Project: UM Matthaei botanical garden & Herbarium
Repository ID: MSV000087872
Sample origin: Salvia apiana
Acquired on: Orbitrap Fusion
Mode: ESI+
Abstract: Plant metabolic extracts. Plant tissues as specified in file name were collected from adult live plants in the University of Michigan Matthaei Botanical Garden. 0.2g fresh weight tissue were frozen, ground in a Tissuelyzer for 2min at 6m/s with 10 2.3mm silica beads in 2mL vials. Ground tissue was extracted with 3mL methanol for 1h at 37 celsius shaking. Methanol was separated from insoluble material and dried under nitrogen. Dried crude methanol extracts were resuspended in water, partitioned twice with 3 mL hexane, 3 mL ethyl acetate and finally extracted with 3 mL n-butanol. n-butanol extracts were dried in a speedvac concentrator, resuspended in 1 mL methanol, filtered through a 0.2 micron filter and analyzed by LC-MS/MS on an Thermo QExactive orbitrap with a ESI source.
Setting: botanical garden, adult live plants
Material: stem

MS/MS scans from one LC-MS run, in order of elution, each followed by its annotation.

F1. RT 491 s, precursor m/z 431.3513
MEDIUM [5 to 20%]:
57.071 [C4H9+]; 71.086 [C5H11+]; 85.101 [C6H13+]; 151.075 [C9H11O2+]; 165.091 [C10H13O2+]; 193.085 [C11H13O3+]; 207.101 [C12H15O3+]; 221.117 [C13H17O3+]
LARGE [over 20%]:
167.070 [C9H11O3+]; 431.351 [C28H47O3+ precursor]
ID: Composition C28H47O3+; not identified further. Likely class: Prenol lipids.

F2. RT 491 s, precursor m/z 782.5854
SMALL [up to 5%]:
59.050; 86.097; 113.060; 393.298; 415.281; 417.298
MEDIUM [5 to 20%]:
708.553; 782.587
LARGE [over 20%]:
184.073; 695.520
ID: Unknown.

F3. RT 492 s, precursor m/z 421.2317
SMALL [up to 5%]:
141.088; 164.992
MEDIUM [5 to 20%]:
203.044 [C6H13NaO4P+]; 221.054 [C6H15NaO5P+]
LARGE [over 20%]:
146.981 [C2H5NaO4P+]; 321.143 [C12H27NaO6P+]; 421.232 [C18H39NaO7P+ precursor]
ID: C18H39NaO7P+; most likely C18H39O7P as [M+Na]+. No structure assigned. Likely class: Organic phosphoric acids and derivatives.
Candidates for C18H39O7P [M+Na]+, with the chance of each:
- Tri(butoxyethyl)phosphate, CCCCOCCOP(=O)(OCCOCCCC)OCCOCCCC 17%
- none of these 83%

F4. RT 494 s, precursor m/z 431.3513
MEDIUM [5 to 20%]:
57.071 [C4H9+]; 71.086 [C5H11+]; 85.102 [C6H13+]; 151.075 [C9H11O2+]; 165.091 [C10H13O2+]; 193.086 [C11H13O3+]; 207.101 [C12H15O3+]; 221.117 [C13H17O3+]
LARGE [over 20%]:
167.070 [C9H11O3+]; 431.351 [C28H47O3+ precursor]
ID: Composition C28H47O3+; not identified further. Likely class: Prenol lipids.

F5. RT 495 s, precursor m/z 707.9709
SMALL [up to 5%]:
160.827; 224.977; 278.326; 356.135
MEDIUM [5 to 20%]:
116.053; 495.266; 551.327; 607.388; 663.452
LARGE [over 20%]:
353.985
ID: Unassigned.

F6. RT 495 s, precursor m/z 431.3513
MEDIUM [5 to 20%]:
57.071 [C4H9+]; 71.086 [C5H11+]; 85.102 [C6H13+]; 151.075 [C9H11O2+]; 165.091 [C10H13O2+]; 193.086 [C11H13O3+]; 207.101 [C12H15O3+]; 221.117 [C13H17O3+]
LARGE [over 20%]:
167.070 [C9H11O3+]; 431.351 [C28H47O3+ precursor]
ID: Composition C28H47O3+; not identified further. Likely class: Prenol lipids.

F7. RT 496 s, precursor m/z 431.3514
MEDIUM [5 to 20%]:
57.071 [C4H9+]; 71.086 [C5H11+]; 85.102 [C6H13+]; 151.075 [C9H11O2+]; 165.091 [C10H13O2+]; 193.086 [C11H13O3+]; 207.101 [C12H15O3+]; 221.117 [C13H17O3+]
LARGE [over 20%]:
167.070 [C9H11O3+]; 431.351 [C28H47O3+ precursor]
ID: Composition C28H47O3+; not identified further. Likely class: Prenol lipids.

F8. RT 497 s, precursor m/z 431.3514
MEDIUM [5 to 20%]:
57.071 [C4H9+]; 71.086 [C5H11+]; 85.102 [C6H13+]; 151.075 [C9H11O2+]; 165.091 [C10H13O2+]; 193.086 [C11H13O3+]; 207.101 [C12H15O3+]; 221.117 [C13H17O3+]
LARGE [over 20%]:
167.070 [C9H11O3+]; 431.351 [C28H47O3+ precursor]
ID: Composition C28H47O3+; not identified further. Likely class: Prenol lipids.

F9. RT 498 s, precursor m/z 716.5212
SMALL [up to 5%]:
123.117 [C9H15+]
MEDIUM [5 to 20%]:
57.071 [C4H9+]; 67.055 [C5H7+]; 71.086 [C5H11+]; 81.070 [C6H9+]; 83.086 [C6H11+]; 95.086 [C7H11+]; 109.101 [C8H13+]; 239.237 [C16H31O+]
LARGE [over 20%]:
575.502 [C37H67O4+]
ID: phosphatidylethanolamine; PE 34:2; C39H74NO8P; [M+H]+.

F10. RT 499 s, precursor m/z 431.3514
MEDIUM [5 to 20%]:
57.071 [C4H9+]; 71.086 [C5H11+]; 85.102 [C6H13+]; 151.075 [C9H11O2+]; 165.091 [C10H13O2+]; 193.086 [C11H13O3+]; 207.101 [C12H15O3+]; 221.117 [C13H17O3+]
LARGE [over 20%]:
167.070 [C9H11O3+]; 431.351 [C28H47O3+ precursor]
ID: Composition C28H47O3+; not identified further. Likely class: Prenol lipids.

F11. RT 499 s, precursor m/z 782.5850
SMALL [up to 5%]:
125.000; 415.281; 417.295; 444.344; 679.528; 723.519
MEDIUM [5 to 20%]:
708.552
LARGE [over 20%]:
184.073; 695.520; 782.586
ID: No annotation.

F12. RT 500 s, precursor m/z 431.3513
MEDIUM [5 to 20%]:
57.071 [C4H9+]; 71.086 [C5H11+]; 85.102 [C6H13+]; 151.075 [C9H11O2+]; 165.091 [C10H13O2+]; 193.086 [C11H13O3+]; 207.101 [C12H15O3+]; 221.117 [C13H17O3+]
LARGE [over 20%]:
167.070 [C9H11O3+]; 431.351 [C28H47O3+ precursor]
ID: Composition C28H47O3+; not identified further. Likely class: Prenol lipids.
